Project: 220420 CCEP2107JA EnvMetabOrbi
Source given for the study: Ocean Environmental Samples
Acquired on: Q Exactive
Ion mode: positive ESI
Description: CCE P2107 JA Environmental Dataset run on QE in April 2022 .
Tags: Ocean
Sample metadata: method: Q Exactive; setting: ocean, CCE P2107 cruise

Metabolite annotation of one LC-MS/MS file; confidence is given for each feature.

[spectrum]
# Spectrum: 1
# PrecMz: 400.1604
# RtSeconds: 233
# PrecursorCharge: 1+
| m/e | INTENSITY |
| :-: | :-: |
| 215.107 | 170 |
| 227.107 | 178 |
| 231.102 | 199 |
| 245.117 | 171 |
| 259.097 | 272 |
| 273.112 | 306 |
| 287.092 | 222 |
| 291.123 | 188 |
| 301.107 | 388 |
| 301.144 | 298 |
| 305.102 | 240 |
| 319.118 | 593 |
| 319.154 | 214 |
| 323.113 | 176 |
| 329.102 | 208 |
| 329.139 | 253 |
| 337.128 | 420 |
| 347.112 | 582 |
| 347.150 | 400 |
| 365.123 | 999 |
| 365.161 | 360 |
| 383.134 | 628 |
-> Ion C18H26NO9+, likely [M+NH4]+ of C18H22O9; structure open. Confidence 0.98.
Annotated peaks: 215.107 C14H15O2+ (loss of C4H11NO7); 227.107 C15H15O2+ (loss of C3H11NO7); 231.102 C14H15O3+ (loss of C4H11NO6); 245.117 C15H17O3+ (loss of C3H9NO6); 259.097 C15H15O4+ (loss of C3H11NO5); 273.112 C16H17O4+ (loss of C2H9NO5); 287.092 C16H15O5+ (loss of C2H11NO4); 291.123 C16H19O5+ (loss of C2H7NO4); 301.107 C17H17O5+ (loss of CH9NO4); 305.102 C16H17O6+ (loss of C2H9NO3); 319.118 C17H19O6+ (loss of CH7NO3); 323.113 C16H19O7+ (loss of C2H7NO2); 329.102 C18H17O6+ (loss of H9NO3); 337.128 C17H21O7+ (loss of CH5NO2); 347.112 C18H19O7+ (loss of 2 H2O + NH3); 365.123 C18H21O8+ (loss of H2O + NH3); 383.134 C18H23O9+ (loss of NH3)

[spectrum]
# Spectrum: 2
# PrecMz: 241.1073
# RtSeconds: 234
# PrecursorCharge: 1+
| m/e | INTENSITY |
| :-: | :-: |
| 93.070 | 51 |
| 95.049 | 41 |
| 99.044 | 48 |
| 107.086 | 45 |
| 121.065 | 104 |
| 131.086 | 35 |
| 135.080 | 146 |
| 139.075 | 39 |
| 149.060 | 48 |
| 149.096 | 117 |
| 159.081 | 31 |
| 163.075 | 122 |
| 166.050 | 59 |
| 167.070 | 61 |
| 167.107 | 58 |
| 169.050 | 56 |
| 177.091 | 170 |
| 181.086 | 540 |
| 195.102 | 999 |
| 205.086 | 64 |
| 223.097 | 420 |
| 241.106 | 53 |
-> Level 3: related to the [M+H]+ ion of 7,8-dihydroxy-3,5,7-trimethyl-8,8a-dihydro-1H-isochromen-6(7H)-one, CC1=CC2=C(C)C(=O)C(C)(O)C(O)C2CO1, with +O (+15.9949 Da). Likely C12H16O5, observed as [M+H]+. The link is tentative.
Annotated peaks: 93.070 C7H9+ (loss of C5H8O5); 95.049 C6H7O+ (loss of C6H10O4); 107.086 C8H11+ (loss of C4H6O5); 121.065 C8H9O+ (loss of C4H8O4); 135.080 C9H11O+ (loss of C3H6O4); 139.075 C8H11O2+ (loss of C4H6O3); 149.060 C9H9O2+ (loss of C3H8O3); 159.081 C11H11O+ (loss of CH6O4); 163.075 C10H11O2+ (loss of C2H6O3); 167.107 C10H15O2+ (loss of C2H2O3); 177.091 C11H13O2+ (loss of CH2O2 + H2O); 181.086 C10H13O3+ (loss of C2H4O2); 195.102 C11H15O3+ (loss of CH2O2); 205.086 C12H13O3+ (loss of 2 H2O); 223.097 C12H15O4+ (loss of H2O); 241.106 C12H17O5+ (precursor)

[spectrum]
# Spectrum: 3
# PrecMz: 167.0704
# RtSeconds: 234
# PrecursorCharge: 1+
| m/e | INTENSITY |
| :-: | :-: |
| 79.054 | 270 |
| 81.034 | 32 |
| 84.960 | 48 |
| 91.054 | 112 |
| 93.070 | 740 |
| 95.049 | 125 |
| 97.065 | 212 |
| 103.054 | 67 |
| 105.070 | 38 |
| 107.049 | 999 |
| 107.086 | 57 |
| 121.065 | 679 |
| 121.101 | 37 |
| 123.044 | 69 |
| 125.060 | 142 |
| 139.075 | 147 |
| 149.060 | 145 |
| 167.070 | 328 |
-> The ion is C9H11O3+. Confidence 1.00.
Annotated peaks: 79.054 C6H7+ (loss of C3H4O3); 91.054 C7H7+ (loss of C2H4O3); 93.070 C7H9+ (loss of C2H2O3); 95.049 C6H7O+ (loss of C3H4O2); 97.065 C6H9O+ (loss of C3H2O2); 103.054 C8H7+ (loss of CH2O2 + H2O); 107.049 C7H7O+ (loss of C2H4O2); 121.065 C8H9O+ (loss of CH2O2); 123.044 C7H7O2+ (loss of C2H4O); 125.060 C7H9O2+ (loss of C2H2O); 139.075 C8H11O2+ (loss of CO); 149.060 C9H9O2+ (loss of H2O); 167.070 C9H11O3+ (precursor)

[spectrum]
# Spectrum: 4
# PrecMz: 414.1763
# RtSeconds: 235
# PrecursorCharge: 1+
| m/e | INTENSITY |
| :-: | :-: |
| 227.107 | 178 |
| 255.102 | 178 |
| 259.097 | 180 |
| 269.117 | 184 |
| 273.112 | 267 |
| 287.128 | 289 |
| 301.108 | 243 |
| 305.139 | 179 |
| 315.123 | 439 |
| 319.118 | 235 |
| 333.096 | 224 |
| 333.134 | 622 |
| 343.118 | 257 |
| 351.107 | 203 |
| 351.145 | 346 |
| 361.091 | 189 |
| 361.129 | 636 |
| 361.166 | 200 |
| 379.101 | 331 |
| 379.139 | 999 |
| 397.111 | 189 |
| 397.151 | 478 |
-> Ion C19H28NO9+, likely [M+NH4]+ of C19H24O9; structure open. Confidence 0.98.
Annotated peaks: 227.107 C15H15O2+ (loss of C4H13NO7); 255.102 C16H15O3+ (loss of C3H13NO6); 269.117 C17H17O3+ (loss of C2H11NO6); 273.112 C16H17O4+ (loss of C3H11NO5); 287.128 C17H19O4+ (loss of C2H9NO5); 301.108 C17H17O5+ (loss of C2H11NO4); 305.139 C17H21O5+ (loss of C2H7NO4); 315.123 C18H19O5+ (loss of CH9NO4); 319.118 C17H19O6+ (loss of C2H9NO3); 333.096 C17H17O7+ (loss of C2H11NO2); 333.134 C18H21O6+ (loss of CH7NO3); 343.118 C19H19O6+ (loss of H9NO3); 351.107 C17H19O8+ (loss of C2H9NO); 351.145 C18H23O7+ (loss of CH5NO2); 361.129 C19H21O7+ (loss of 2 H2O + NH3); 379.139 C19H23O8+ (loss of H2O + NH3); 397.151 C19H25O9+ (loss of NH3)

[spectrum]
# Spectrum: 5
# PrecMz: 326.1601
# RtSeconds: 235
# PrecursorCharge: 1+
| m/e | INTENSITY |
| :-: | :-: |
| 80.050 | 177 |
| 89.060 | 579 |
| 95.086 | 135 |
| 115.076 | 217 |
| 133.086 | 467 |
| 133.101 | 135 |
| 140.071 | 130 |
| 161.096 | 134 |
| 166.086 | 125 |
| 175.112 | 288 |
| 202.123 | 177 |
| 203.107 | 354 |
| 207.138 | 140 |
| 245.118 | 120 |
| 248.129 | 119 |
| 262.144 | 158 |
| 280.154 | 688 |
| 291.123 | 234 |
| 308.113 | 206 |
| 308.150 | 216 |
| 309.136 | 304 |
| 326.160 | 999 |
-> The ion is C16H24NO6+. Class: Carboxylic acids and derivatives. Confidence 1.00.
Annotated peaks: 80.050 C5H6N+; 89.060 C4H9O2+; 95.086 C7H11+; 115.076 C6H11O2+; 140.071 C7H10NO2+ (loss of C9H14O4); 161.096 C11H13O+ (loss of C5H11NO5); 166.086 C9H12NO2+ (loss of C7H12O4); 175.112 C12H15O+ (loss of C4H9NO5); 202.123 C13H16NO+ (loss of C3H8O5); 203.107 C13H15O2+ (loss of C3H9NO4); 207.138 C13H19O2+ (loss of C3H5NO4); 245.118 C15H17O3+ (loss of CH7NO3); 248.129 C14H18NO3+ (loss of C2H6O3); 262.144 C15H20NO3+ (loss of CH2O2 + H2O); 280.154 C15H22NO4+ (loss of CH2O2); 291.123 C16H19O5+ (loss of H2O + NH3); 308.150 C16H22NO5+ (loss of H2O); 326.160 C16H24NO6+ (precursor)
